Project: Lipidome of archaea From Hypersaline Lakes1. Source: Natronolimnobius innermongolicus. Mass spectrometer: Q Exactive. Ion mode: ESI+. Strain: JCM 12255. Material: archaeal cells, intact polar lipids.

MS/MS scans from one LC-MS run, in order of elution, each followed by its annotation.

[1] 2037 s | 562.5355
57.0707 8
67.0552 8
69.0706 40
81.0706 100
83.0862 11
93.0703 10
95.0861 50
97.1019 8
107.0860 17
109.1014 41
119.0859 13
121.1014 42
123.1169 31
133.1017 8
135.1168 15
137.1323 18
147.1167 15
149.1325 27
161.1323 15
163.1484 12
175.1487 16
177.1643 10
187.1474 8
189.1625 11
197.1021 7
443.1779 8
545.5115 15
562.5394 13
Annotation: The ion is C40H68N+. (p = 0.96).
Peak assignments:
- 57.0707 C4H9+
- 67.0552 C5H7+
- 69.0706 C5H9+
- 81.0706 C6H9+
- 83.0862 C6H11+
- 93.0703 C7H9+
- 95.0861 C7H11+
- 97.1019 C7H13+
- 107.0860 C8H11+
- 109.1014 C8H13+
- 119.0859 C9H11+
- 121.1014 C9H13+
- 123.1169 C9H15+
- 133.1017 C10H13+
- 135.1168 C10H15+
- 137.1323 C10H17+
- 147.1167 C11H15+
- 149.1325 C11H17+
- 161.1323 C12H17+
- 163.1484 C12H19+
- 175.1487 C13H19+
- 177.1643 C13H21+
- 545.5115 C40H65+ loss of NH3
- 562.5394 C40H68N+ precursor

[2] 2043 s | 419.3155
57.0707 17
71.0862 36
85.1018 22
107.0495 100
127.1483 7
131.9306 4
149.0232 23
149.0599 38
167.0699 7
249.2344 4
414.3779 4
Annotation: Ion C26H43O4+, likely [M+H]+ of C26H42O4; structure open. (p = 0.96).
Peak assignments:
- 57.0707 C4H9+
- 71.0862 C5H11+
- 85.1018 C6H13+
- 107.0495 C7H7O+
- 127.1483 C9H19+
- 149.0232 C8H5O3+
- 149.0599 C9H9O2+

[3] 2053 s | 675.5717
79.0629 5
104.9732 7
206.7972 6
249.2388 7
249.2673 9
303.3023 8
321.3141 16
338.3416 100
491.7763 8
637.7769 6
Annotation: Unassigned.
